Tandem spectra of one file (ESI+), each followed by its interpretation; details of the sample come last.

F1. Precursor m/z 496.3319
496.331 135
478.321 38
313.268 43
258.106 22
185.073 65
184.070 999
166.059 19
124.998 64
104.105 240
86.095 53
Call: Ion formula C24H51NO7P+; adduct and structure open. Class: Glycerophospholipids. Estimated probability 0.99. Retention time: 6.6 min.
Peak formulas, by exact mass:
- m/z 86.095 C5H12N+
- m/z 104.105 C5H14NO+
- m/z 124.998 C2H6O4P+
- m/z 313.268 C19H37O3+ (C5H14NO4P lost)

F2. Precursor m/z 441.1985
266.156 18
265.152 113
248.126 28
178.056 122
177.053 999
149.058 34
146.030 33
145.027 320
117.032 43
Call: [M+H]+, C24H28N2O6, COc1cc(C=CC(=O)NCCCCNC(=O)C=Cc2ccc(O)c(OC)c2)ccc1O, Diferuloyl putrescine [level 2] Regioisomers cannot be ruled out by MS2. Class: Benzenoids / Phenols. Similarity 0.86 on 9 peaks. Retention time: 4.2 min.
Peak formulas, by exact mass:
- m/z 117.032 C8H5O+
- m/z 145.027 C9H5O2+
- m/z 149.058 C9H9O2+
- m/z 177.053 C10H9O3+ feruloyl acylium
- m/z 248.126 C14H18NO3+ (C10H11NO3 lost)
- m/z 265.152 C14H21N2O3+ (C10H8O3 lost)

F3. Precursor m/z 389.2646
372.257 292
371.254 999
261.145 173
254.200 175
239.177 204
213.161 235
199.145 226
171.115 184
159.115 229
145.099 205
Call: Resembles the [M+H-2H2O]+ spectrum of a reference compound (CC(CCCC(=O)O)C1CCC2C3C(O)CC4CC(O)CCC4(C)C3CC(O)C12C, m/z 387.2894); the precursor differs by +O -CH2. That gives C24H37O4+. Retention time: 4.7 min.
Peak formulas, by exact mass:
- m/z 145.099 C11H13+
- m/z 159.115 C12H15+
- m/z 171.115 C13H15+
- m/z 199.145 C15H19+ (C9H18O4 lost)
- m/z 213.161 C16H21+ (C8H16O4 lost)
- m/z 239.177 C18H23+ (C6H14O4 lost)
- m/z 261.145 C16H21O3+ (C8H16O lost)
- m/z 371.254 C24H35O3+ (H2O lost)

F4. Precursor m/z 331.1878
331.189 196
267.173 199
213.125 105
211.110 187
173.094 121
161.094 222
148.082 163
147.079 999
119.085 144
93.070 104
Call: Likely formula C20H26O4 ([M+H]+, ion C20H27O4+). Estimated probability 0.82. Retention time: 4.1 min.
Peak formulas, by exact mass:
- m/z 93.070 C7H9+
- m/z 119.085 C9H11+
- m/z 147.079 C10H11O+ (C10H16O3 lost)
- m/z 161.094 C11H13O+ (C9H14O3 lost)
- m/z 173.094 C12H13O+ (C8H14O3 lost)
- m/z 211.110 C15H15O+ (C5H12O3 lost)
- m/z 213.125 C15H17O+ (C5H10O3 lost)
- m/z 267.173 C19H23O+ (CH2O2 + H2O lost)
- m/z 331.189 precursor

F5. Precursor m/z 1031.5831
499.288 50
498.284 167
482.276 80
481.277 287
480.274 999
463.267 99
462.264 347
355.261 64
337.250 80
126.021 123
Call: Ion formula C52H91N2O14S2+; adduct and structure open. Class: Steroids and steroid derivatives. Estimated probability 1.00. Retention time: 4.2 min.
Peak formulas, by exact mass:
- m/z 126.021 C2H8NO3S+
Structure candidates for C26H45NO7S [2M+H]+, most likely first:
- taurohyocholic acid, CC(CCC(=O)NCCS(=O)(=O)O)C1CCC2C3C(O)C(O)C4CC(O)CCC4(C)C3CCC12C (0.30)
- something else (0.70)

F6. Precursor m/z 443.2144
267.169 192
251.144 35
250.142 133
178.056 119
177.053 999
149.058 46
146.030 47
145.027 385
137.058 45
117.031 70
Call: Ion formula C24H31N2O6+; adduct and structure open. Class: Cinnamic acids and derivatives. Estimated probability 0.95. Retention time: 4.1 min.
Peak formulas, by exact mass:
- m/z 117.031 C8H5O+
- m/z 137.058 C8H9O2+
- m/z 145.027 C9H5O2+
- m/z 149.058 C9H9O2+
- m/z 177.053 C10H9O3+
- m/z 250.142 C14H20NO3+ (C10H11NO3 lost)
- m/z 267.169 C14H23N2O3+ (C10H8O3 lost)

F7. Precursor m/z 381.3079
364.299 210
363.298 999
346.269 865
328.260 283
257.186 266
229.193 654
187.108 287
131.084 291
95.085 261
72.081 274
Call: Likely formula C22H40N2O3 ([M+H]+, ion C22H41N2O3+). Estimated probability 0.82. Retention time: 4.6 min.
Peak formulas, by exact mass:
- m/z 72.081 C4H10N+
- m/z 95.085 C7H11+
- m/z 131.084 C10H11+
- m/z 187.108 C8H15N2O3+ (C14H26 lost)
- m/z 257.186 C13H25N2O3+ (C9H16 lost)
- m/z 328.260 C22H34NO+ (2 H2O + NH3 lost)
- m/z 346.269 C22H36NO2+ (H2O + NH3 lost)
- m/z 363.298 C22H39N2O2+ (H2O lost)
Structure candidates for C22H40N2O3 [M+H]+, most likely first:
- CCCCCC(O)C=CC1CCC(=O)C1CCCCC(=O)NCCCCN (in silico) (0.13)
- something else (0.87)

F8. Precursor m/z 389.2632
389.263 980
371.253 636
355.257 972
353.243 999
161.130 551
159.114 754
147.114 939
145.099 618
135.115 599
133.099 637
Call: Ion formula C24H37O4+; adduct and structure open. Class: Steroids and steroid derivatives. Estimated probability 1.00. Retention time: 5.3 min.
Peak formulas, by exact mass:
- m/z 133.099 C10H13+
- m/z 135.115 C10H15+
- m/z 145.099 C11H13+
- m/z 161.130 C12H17+
- m/z 353.243 C24H33O2+ (2 H2O lost)
- m/z 371.253 C24H35O3+ (H2O lost)
- m/z 389.263 precursor
Structure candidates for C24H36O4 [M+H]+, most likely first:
- 3,7-Diketocholanic acid, CC(CCC(=O)O)C1CCC2C3C(=O)CC4CC(=O)CCC4(C)C3CCC12C (0.07)
- 3,6-Diketocholanic acid, CC(CCC(=O)O)C1CCC2C3CC(=O)C4CC(=O)CCC4(C)C3CCC12C (0.04)
- something else (0.89)

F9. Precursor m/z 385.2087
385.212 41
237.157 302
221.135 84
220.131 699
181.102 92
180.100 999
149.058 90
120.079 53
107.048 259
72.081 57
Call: Ion formula C22H29N2O4+; adduct and structure open. Estimated probability 0.98. Retention time: 3.7 min.
Peak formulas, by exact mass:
- m/z 72.081 C4H10N+
- m/z 107.048 C7H7O+
- m/z 120.079 C8H10N+
- m/z 149.058 C9H9O2+
- m/z 180.100 C10H14NO2+
- m/z 220.131 C13H18NO2+ (C9H11NO2 lost)
- m/z 237.157 C13H21N2O2+ (C9H8O2 lost)
- m/z 385.212 precursor

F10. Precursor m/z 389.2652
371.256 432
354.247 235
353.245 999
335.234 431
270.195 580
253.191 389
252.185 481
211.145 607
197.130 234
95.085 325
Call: Ion formula C24H37O4+; adduct and structure open. Class: Steroids and steroid derivatives. Estimated probability 1.00. Retention time: 4.6 min.
Peak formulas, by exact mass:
- m/z 95.085 C7H11+
- m/z 197.130 C15H17+ (C9H20O4 lost)
- m/z 211.145 C16H19+ (C8H18O4 lost)
- m/z 253.191 C19H25+ (C5H12O4 lost)
- m/z 335.234 C24H31O+ (3 H2O lost)
- m/z 353.245 C24H33O2+ (2 H2O lost)
- m/z 371.256 C24H35O3+ (H2O lost)

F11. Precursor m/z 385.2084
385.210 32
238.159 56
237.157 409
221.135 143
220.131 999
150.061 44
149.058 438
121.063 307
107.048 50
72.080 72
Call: Ion formula C22H29N2O4+; adduct and structure open. Estimated probability 0.99. Retention time: 4.0 min.
Peak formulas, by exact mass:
- m/z 72.080 C4H10N+
- m/z 107.048 C7H7O+
- m/z 121.063 C8H9O+
- m/z 149.058 C9H9O2+
- m/z 220.131 C13H18NO2+ (C9H11NO2 lost)
- m/z 237.157 C13H21N2O2+ (C9H8O2 lost)
- m/z 385.210 precursor

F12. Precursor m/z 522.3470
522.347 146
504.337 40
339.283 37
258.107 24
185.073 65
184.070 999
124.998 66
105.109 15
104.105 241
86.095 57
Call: Ion formula C26H53NO7P+; adduct and structure open. Class: Glycerophospholipids. Estimated probability 1.00. Retention time: 6.8 min.
Peak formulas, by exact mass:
- m/z 86.095 C5H12N+
- m/z 104.105 C5H14NO+
- m/z 124.998 C2H6O4P+
- m/z 522.347 precursor

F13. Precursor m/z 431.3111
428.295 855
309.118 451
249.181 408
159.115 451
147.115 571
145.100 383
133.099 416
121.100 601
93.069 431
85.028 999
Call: Ion formula C27H43O4+; adduct and structure open. Estimated probability 0.99. Retention time: 5.1 min.
Peak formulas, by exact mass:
- m/z 85.028 C4H5O2+
- m/z 93.069 C7H9+
- m/z 121.100 C9H13+
- m/z 133.099 C10H13+
- m/z 145.100 C11H13+
- m/z 147.115 C11H15+
- m/z 159.115 C12H15+
- m/z 249.181 C16H25O2+ (C11H18O2 lost)

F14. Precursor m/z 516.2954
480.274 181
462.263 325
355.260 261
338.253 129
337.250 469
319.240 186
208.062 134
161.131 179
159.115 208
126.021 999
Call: Likely formula C26H45NO7S ([M+H]+, ion C26H46NO7S+). Class: Steroids and steroid derivatives. Estimated probability 0.99. Retention time: 4.2 min.
Peak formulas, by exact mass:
- m/z 126.021 C2H8NO3S+
- m/z 159.115 C12H15+
- m/z 161.131 C12H17+
- m/z 319.240 C24H31+ (C2H15NO7S lost)
- m/z 337.250 C24H33O+ (C2H13NO6S lost)
- m/z 355.260 C24H35O2+ (C2H11NO5S lost)
- m/z 462.263 C26H40NO4S+ (3 H2O lost)
- m/z 480.274 C26H42NO5S+ (2 H2O lost)
Structure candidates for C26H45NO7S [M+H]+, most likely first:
- taurohyocholic acid, CC(CCC(=O)NCCS(=O)(=O)O)C1CCC2C3C(O)C(O)C4CC(O)CCC4(C)C3CCC12C (0.30)
- CC(CCC(=O)NCCS(=O)(=O)O)C1CCC2C3(O)CCC4CC(O)CCC4(C)C3CC(O)C12C (0.05)
- CC(CCC(=O)NCCS(=O)(=O)O)C1CCC2C3CC(O)C4CC(O)CCC4(C)C3CC(O)C12C (0.03)
- something else (0.62)

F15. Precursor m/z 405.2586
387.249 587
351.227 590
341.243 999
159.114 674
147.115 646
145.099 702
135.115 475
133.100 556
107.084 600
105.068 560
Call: Ion formula C24H37O5+; adduct and structure open. Class: Steroids and steroid derivatives. Estimated probability 1.00. Retention time: 5.2 min.
Peak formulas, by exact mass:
- m/z 105.068 C8H9+
- m/z 107.084 C8H11+
- m/z 133.100 C10H13+
- m/z 135.115 C10H15+
- m/z 145.099 C11H13+
- m/z 147.115 C11H15+
- m/z 341.243 C23H33O2+ (CH2O2 + H2O lost)
- m/z 351.227 C24H31O2+ (3 H2O lost)
- m/z 387.249 C24H35O4+ (H2O lost)

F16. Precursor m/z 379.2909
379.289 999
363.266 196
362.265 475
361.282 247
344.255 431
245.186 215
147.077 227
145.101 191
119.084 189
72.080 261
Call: Ion formula C22H39N2O3+; adduct and structure open. Estimated probability 0.97. Retention time: 4.9 min.
Peak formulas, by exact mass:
- m/z 72.080 C4H10N+
- m/z 119.084 C9H11+
- m/z 145.101 C11H13+
- m/z 147.077 C5H11N2O3+
- m/z 344.255 C22H34NO2+ (H2O + NH3 lost)
- m/z 361.282 C22H37N2O2+ (H2O lost)
- m/z 362.265 C22H36NO3+ (NH3 lost)
- m/z 363.266 C21H35N2O3+ (CH4 lost)
- m/z 379.289 precursor

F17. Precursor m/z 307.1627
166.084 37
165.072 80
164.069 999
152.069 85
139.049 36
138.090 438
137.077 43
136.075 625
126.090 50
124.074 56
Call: Ion formula C16H23N2O4+; adduct and structure open. Estimated probability 0.99. Retention time: 3.6 min.
Peak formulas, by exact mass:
- m/z 124.074 C7H10NO+ (C9H13NO3 lost)
- m/z 126.090 C7H12NO+ (C9H11NO3 lost)
- m/z 136.075 C8H10NO+ (C8H13NO3 lost)
- m/z 138.090 C8H12NO+ (C8H11NO3 lost)
- m/z 152.069 C8H10NO2+ (C8H13NO2 lost)
- m/z 164.069 C9H10NO2+ (C7H13NO2 lost)

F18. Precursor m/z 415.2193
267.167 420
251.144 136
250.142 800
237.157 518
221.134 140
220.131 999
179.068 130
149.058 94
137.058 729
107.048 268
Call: Likely formula C23H30N2O5 ([M+H]+, ion C23H31N2O5+). Class: Phenols. Estimated probability 0.97. Retention time: 3.8 min.
Peak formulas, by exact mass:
- m/z 107.048 C7H7O+
- m/z 137.058 C8H9O2+
- m/z 149.058 C9H9O2+
- m/z 179.068 C10H11O3+
- m/z 220.131 C13H18NO2+ (C10H13NO3 lost)
- m/z 237.157 C13H21N2O2+ (C10H10O3 lost)
- m/z 250.142 C14H20NO3+ (C9H11NO2 lost)
- m/z 267.167 C14H23N2O3+ (C9H8O2 lost)
Structure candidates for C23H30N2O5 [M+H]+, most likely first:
- COc1cc(CCC(=O)NCCCCNC(=O)CCc2ccc(O)cc2)ccc1O (in silico) (0.20)
- something else (0.80)

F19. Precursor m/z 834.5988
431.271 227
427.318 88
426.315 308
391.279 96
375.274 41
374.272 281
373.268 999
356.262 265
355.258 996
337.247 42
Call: Ion formula C48H84NO10+; adduct and structure open. Class: Steroids and steroid derivatives. Estimated probability 0.97. Retention time: 5.3 min.
Peak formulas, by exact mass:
- m/z 337.247 C24H33O+
- m/z 355.258 C24H35O2+
- m/z 373.268 C24H37O3+
- m/z 391.279 C24H39O4+
- m/z 431.271 C33H35+

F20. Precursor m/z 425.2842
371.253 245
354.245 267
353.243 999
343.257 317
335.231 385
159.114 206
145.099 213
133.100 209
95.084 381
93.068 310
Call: Likely formula C24H40O6 ([M+H]+, ion C24H41O6+). Class: Steroids and steroid derivatives. Estimated probability 0.94. Retention time: 5.4 min.
Peak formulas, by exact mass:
- m/z 93.068 C7H9+
- m/z 95.084 C7H11+
- m/z 133.100 C10H13+
- m/z 145.099 C11H13+
- m/z 159.114 C12H15+
- m/z 353.243 C24H33O2+ (H8O4 lost)
- m/z 371.253 C24H35O3+ (3 H2O lost)
Structure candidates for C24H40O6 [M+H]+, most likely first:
- CC(CCC(=O)O)C1CCC2C3C(O)C(O)C4CC(O)CCC4(C)C3CC(O)C12C (0.25)
- CC(CCC(=O)O)C1CCC2C3C(O)C(O)C4CC(O)C(O)CC4(C)C3CCC12C (0.07)
- CC(CCC(=O)O)C1(O)CCC2C3C(O)CC4(O)CC(O)CCC4(C)C3CCC21C (0.05)
- CC(CC(O)C(=O)O)C1CCC2C3C(O)C(O)C4CC(O)CCC4(C)C3CCC12C (in silico) (0.04)
- something else (0.59)

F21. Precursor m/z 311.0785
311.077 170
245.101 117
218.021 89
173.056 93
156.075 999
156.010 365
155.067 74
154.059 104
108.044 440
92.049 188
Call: Ion formula C12H15N4O4S+; adduct and structure open. Class: Benzene and substituted derivatives. Estimated probability 1.00. Retention time: 4.0 min.
Peak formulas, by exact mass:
- m/z 92.049 C6H6N+
- m/z 108.044 C6H6NO+
- m/z 154.059 C6H8N3O2+ (C6H7NO2S lost)
- m/z 156.010 C6H6NO2S+ (C6H9N3O2 lost)
- m/z 156.075 C6H10N3O2+ (C6H5NO2S lost)
- m/z 173.056 C6H9N2O4+ (C6H6N2S lost)
- m/z 245.101 C12H13N4O2+ (H2O2S lost)
- m/z 311.077 precursor

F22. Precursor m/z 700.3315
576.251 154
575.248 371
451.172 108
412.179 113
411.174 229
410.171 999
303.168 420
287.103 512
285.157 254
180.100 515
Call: Likely formula C35H49N5O8S ([M+H]+, ion C35H50N5O8S+). Class: Tetrapyrroles and derivatives. Estimated probability 0.91. Retention time: 4.6 min.
Peak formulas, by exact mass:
- m/z 180.100 C10H14NO2+
Structure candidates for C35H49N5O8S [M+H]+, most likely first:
- CCC1=C(C)C(Cc2[nH]c(Cc3[nH]c(CC4NC(=O)C(C)=C4CC)c(C)c3CCC(=O)O)c(CCC(=O)NCCS(=O)(=O)O)c2C)NC1=O (in silico) (0.06)
- CCC1=C(C)C(Cc2[nH]c(Cc3[nH]c(CC4NC(=O)C(C)=C4CC)c(C)c3CCC(=O)NCCS(=O)(=O)O)c(CCC(=O)O)c2C)NC1=O (in silico) (0.05)
- something else (0.89)

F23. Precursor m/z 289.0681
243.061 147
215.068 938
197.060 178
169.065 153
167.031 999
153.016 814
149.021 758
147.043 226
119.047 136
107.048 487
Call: Tentative: Dihydrokaempferol (C15H12O6, [M+H]+), O=C1c2c(O)cc(O)cc2OC(c2ccc(O)cc2)C1O, or a close isomer. Class: Phenylpropanoids and polyketides / Flavonoids. Retention time: 3.8 min.
Peak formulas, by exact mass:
- m/z 107.048 C7H7O+ (C8H6O5 lost)
- m/z 119.047 C8H7O+ (C7H6O5 lost)
- m/z 147.043 C9H7O2+ (C6H6O4 lost)
- m/z 149.021 C8H5O3+ (C7H8O3 lost)
- m/z 153.016 C7H5O4+ (C8H8O2 lost)
- m/z 167.031 C8H7O4+ (C7H6O2 lost)
- m/z 169.065 C12H9O+ (C3H4O5 lost)
- m/z 197.060 C13H9O2+ (C2H4O4 lost)
- m/z 215.068 C13H11O3+ (C2H2O3 lost)

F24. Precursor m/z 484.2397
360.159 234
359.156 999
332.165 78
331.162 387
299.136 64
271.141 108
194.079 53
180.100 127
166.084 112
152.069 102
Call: Likely formula C26H33N3O6 ([M+H]+, ion C26H34N3O6+). Class: Tetrapyrroles and derivatives. Estimated probability 0.94. Retention time: 4.6 min.
Peak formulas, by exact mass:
- m/z 152.069 C8H10NO2+
- m/z 166.084 C9H12NO2+
- m/z 180.100 C10H14NO2+
- m/z 194.079 C10H12NO3+
- m/z 271.141 C16H19N2O2+
- m/z 299.136 C17H19N2O3+ (C9H15NO3 lost)
- m/z 331.162 C18H23N2O4+ (C8H11NO2 lost)
- m/z 359.156 C19H23N2O5+ (C7H11NO lost)

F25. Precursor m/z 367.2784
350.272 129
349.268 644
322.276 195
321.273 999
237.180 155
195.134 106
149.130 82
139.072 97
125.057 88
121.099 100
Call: Likely formula C22H38O4 ([M+H]+, ion C22H39O4+). Estimated probability 0.94. Retention time: 7.0 min.
Peak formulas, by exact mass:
- m/z 121.099 C9H13+
- m/z 149.130 C11H17+
- m/z 321.273 C21H37O2+ (CH2O2 lost)
- m/z 349.268 C22H37O3+ (H2O lost)

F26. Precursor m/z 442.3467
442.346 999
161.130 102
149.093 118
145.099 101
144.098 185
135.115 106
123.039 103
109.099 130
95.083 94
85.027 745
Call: Ion formula C25H48NO5+; adduct and structure open. Estimated probability 0.91. Retention time: 5.7 min.
Peak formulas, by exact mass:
- m/z 85.027 C4H5O2+
- m/z 109.099 C8H13+
- m/z 135.115 C10H15+
- m/z 145.099 C11H13+
- m/z 161.130 C12H17+
- m/z 442.346 precursor

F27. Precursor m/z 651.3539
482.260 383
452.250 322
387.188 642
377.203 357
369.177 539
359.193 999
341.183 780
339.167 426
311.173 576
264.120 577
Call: Likely formula C32H50N4O10 ([M+H]+, ion C32H51N4O10+). Class: Carboxylic acids and derivatives. Estimated probability 0.94. Retention time: 3.9 min.
Peak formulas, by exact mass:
- m/z 452.250 C20H38NO10+ (C12H13N3 lost)
Structure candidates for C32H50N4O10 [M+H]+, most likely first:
- CC(C)CC(NC(=O)C(Cc1ccccc1)NCC(=O)C(O)C(O)C(O)CO)C(=O)NC(CC(C)C)C(=O)N1CCCC1C(=O)O (in silico) (0.18)
- something else (0.82)

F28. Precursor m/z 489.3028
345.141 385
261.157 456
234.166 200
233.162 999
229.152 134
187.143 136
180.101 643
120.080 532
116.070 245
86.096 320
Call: Likely formula C26H40N4O5 ([M+H]+, ion C26H41N4O5+). Class: Polypeptides. Estimated probability 0.92. Retention time: 4.0 min.
Peak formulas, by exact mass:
- m/z 86.096 C5H12N+
- m/z 116.070 C5H10NO2+
- m/z 120.080 C8H10N+
- m/z 180.101 C10H14NO2+
- m/z 187.143 C9H19N2O2+
- m/z 229.152 C11H21N2O3+
- m/z 345.141 C18H21N2O5+ (C8H20N2 lost)

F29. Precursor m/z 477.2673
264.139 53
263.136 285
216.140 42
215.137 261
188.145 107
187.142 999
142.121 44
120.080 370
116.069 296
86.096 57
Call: Likely formula C24H36N4O6 ([M+H]+, ion C24H37N4O6+). Class: Polypeptides. Estimated probability 0.98. Retention time: 3.6 min.
Peak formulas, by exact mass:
- m/z 86.096 C5H12N+
- m/z 116.069 C5H10NO2+
- m/z 120.080 C8H10N+
- m/z 142.121 C8H16NO+
- m/z 187.142 C9H19N2O2+
- m/z 215.137 C10H19N2O3+
Structure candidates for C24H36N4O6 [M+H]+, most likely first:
- CCC(C)C(NC(=O)C(N)C(C)O)C(=O)NC(Cc1ccccc1)C(=O)N1CCCC1C(=O)O (in silico) (0.13)
- CC(C)CC(NC(=O)C(N)C(C)O)C(=O)NC(Cc1ccccc1)C(=O)N1CCCC1C(=O)O (in silico) (0.08)
- something else (0.79)

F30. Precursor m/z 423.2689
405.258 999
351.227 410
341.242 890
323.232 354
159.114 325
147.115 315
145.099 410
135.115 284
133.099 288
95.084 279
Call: Likely formula C24H38O6 ([M+H]+, ion C24H39O6+). Estimated probability 0.94. Retention time: 5.2 min.
Peak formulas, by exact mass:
- m/z 95.084 C7H11+
- m/z 133.099 C10H13+
- m/z 135.115 C10H15+
- m/z 145.099 C11H13+
- m/z 147.115 C11H15+
- m/z 159.114 C12H15+
- m/z 323.232 C23H31O+ (CH8O5 lost)
- m/z 341.242 C23H33O2+ (CH6O4 lost)
- m/z 351.227 C24H31O2+ (H8O4 lost)
- m/z 405.258 C24H37O5+ (H2O lost)

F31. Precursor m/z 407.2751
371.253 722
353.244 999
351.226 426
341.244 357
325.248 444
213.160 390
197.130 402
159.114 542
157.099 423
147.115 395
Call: Likely formula C24H38O5 ([M+H]+, ion C24H39O5+). Class: Steroids and steroid derivatives. Estimated probability 0.82. Retention time: 4.8 min.
Peak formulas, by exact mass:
- m/z 147.115 C11H15+
- m/z 157.099 C12H13+
- m/z 159.114 C12H15+
- m/z 197.130 C15H17+
- m/z 213.160 C16H21+ (C8H18O5 lost)
- m/z 325.248 C23H33O+ (CH6O4 lost)
- m/z 341.244 C23H33O2+ (CH6O3 lost)
- m/z 353.244 C24H33O2+ (3 H2O lost)
- m/z 371.253 C24H35O3+ (2 H2O lost)
Structure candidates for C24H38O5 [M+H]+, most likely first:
- CC(CCC(=O)O)C1CCC2C3C(=O)C(O)C4CC(O)CCC4(C)C3CCC12C (0.05)
- CC(CCC(=O)O)C1CCC2C3C(=CC(O)C12C)C1(C)CCC(O)CC1CC3O (0.04)
- 3alpha,12beta-Dihydroxy-11-oxo-5beta-cholan-24-oic Acid, CC(CCC(=O)O)C1CCC2C3CCC4CC(O)CCC4(C)C3C(=O)C(O)C12C (0.04)
- something else (0.87)

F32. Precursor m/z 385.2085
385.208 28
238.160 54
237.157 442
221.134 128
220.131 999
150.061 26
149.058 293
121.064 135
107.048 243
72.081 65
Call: Ion formula C22H29N2O4+; adduct and structure open. Estimated probability 0.99. Retention time: 3.8 min.
Peak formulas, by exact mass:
- m/z 72.081 C4H10N+
- m/z 107.048 C7H7O+
- m/z 121.064 C8H9O+
- m/z 149.058 C9H9O2+
- m/z 220.131 C13H18NO2+ (C9H11NO2 lost)
- m/z 237.157 C13H21N2O2+ (C9H8O2 lost)
- m/z 385.208 precursor

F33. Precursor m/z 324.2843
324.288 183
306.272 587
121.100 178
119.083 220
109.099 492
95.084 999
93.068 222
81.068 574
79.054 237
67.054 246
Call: Ion formula C20H38NO2+; adduct and structure open. Estimated probability 1.00. Retention time: 7.2 min.
Peak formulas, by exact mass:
- m/z 67.054 C5H7+
- m/z 79.054 C6H7+
- m/z 81.068 C6H9+
- m/z 93.068 C7H9+
- m/z 95.084 C7H11+
- m/z 109.099 C8H13+
- m/z 119.083 C9H11+
- m/z 121.100 C9H13+
- m/z 324.288 precursor

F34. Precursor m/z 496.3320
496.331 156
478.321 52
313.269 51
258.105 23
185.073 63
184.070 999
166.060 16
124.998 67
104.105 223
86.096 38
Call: Ion formula C24H51NO7P+; adduct and structure open. Class: Glycerophospholipids. Estimated probability 0.99. Retention time: 6.6 min.
Peak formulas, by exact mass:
- m/z 104.105 C5H14NO+
- m/z 124.998 C2H6O4P+
- m/z 313.269 C19H37O3+ (C5H14NO4P lost)
- m/z 478.321 C24H49NO6P+ (H2O lost)

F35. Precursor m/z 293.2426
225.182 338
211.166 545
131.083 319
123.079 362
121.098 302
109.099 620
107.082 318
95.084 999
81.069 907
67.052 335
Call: Ion formula C19H33O2+; adduct and structure open. Estimated probability 1.00. Retention time: 7.5 min.
Peak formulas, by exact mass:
- m/z 67.052 C5H7+
- m/z 81.069 C6H9+
- m/z 95.084 C7H11+ (C12H22O2 lost)
- m/z 109.099 C8H13+ (C11H20O2 lost)
- m/z 123.079 C8H11O+ (C11H22O lost)
- m/z 131.083 C10H11+ (C9H22O2 lost)
- m/z 211.166 C13H23O2+ (C6H10 lost)
- m/z 225.182 C14H25O2+ (C5H8 lost)

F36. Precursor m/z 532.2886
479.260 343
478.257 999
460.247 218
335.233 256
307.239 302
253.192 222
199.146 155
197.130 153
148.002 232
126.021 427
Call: Likely formula C26H45NO8S ([M+H]+, ion C26H46NO8S+). Class: Steroids and steroid derivatives. Estimated probability 0.93. Retention time: 4.3 min.
Peak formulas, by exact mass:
- m/z 126.021 C2H8NO3S+
- m/z 197.130 C15H17+
- m/z 199.146 C15H19+
- m/z 253.192 C19H25+
- m/z 307.239 C23H31+
- m/z 335.233 C24H31O+ (C2H15NO7S lost)
- m/z 460.247 C26H38NO4S+ (H8O4 lost)
- m/z 478.257 C26H40NO5S+ (3 H2O lost)
Structure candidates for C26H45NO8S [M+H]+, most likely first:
- CC(CC(O)C(=O)NCCS(=O)(=O)O)C1CCC2C3C(O)CC4CC(O)CCC4(C)C3CC(O)C12C (0.45)
- CC(CC(O)C(=O)NCCS(=O)(=O)O)C1CC(O)C2C3C(O)CC4CC(O)CCC4(C)C3CCC12C (0.07)
- something else (0.48)

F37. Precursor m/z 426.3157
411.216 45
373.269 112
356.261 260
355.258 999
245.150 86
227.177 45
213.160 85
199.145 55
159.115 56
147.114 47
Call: [M+NH4]+ of C24H40O5: cholic acid, CC(CCC(=O)O)C1CCC2C3C(O)CC4CC(O)CCC4(C)C3CC(O)C12C, or an isomer much like it. Class: Steroids and steroid derivatives. Estimated probability 0.99. Retention time: 5.3 min.
Peak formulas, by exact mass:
- m/z 159.115 C12H15+
- m/z 199.145 C15H19+
- m/z 227.177 C17H23+ (C7H21NO5 lost)
- m/z 355.258 C24H35O2+ (H9NO3 lost)
- m/z 373.269 C24H37O3+ (2 H2O + NH3 lost)
Structure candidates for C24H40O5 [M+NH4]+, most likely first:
- cholic acid, CC(CCC(=O)O)C1CCC2C3C(O)CC4CC(O)CCC4(C)C3CC(O)C12C (0.45)
- Muricholic acid, CC(CCC(=O)O)C1CCC2C3C(O)C(O)C4CC(O)CCC4(C)C3CCC12C (0.10)
- CC(CCC(=O)O)C1C(O)CC2C3C(O)CC4CCCCC4(C)C3CC(O)C21C (0.07)
- CC(CCC(=O)O)C1CC(O)C2C3CCC4CC(O)CCC4(C)C3C(O)CC12C (0.05)
- 1,3,12-Trihydroxycholan-24-oic acid, CC(CCC(=O)O)C1CCC2C3CCC4CC(O)CC(O)C4(C)C3CC(O)C12C (0.04)
- something else (0.29)

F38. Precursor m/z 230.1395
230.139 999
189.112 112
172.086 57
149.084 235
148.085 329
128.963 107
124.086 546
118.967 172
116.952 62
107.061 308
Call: Ion formula C12H16N5+; adduct and structure open. Class: Diazines. Estimated probability 1.00. Retention time: 12.3 min.
Peak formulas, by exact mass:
- m/z 107.061 C6H7N2+ (C6H9N3 lost)
- m/z 124.086 C6H10N3+ (C6H6N2 lost)
- m/z 148.085 C8H10N3+ (C4H6N2 lost)
- m/z 172.086 C10H10N3+ (C2H6N2 lost)
- m/z 189.112 C10H13N4+ (C2H3N lost)
- m/z 230.139 precursor

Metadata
Sample origin: Mus musculus
Acquired on: maXis
Preparation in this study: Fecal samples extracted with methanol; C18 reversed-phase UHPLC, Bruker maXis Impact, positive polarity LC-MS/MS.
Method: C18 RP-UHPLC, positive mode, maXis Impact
Extract: methanol
Material: feces
Title: SEED Mouse Fecal
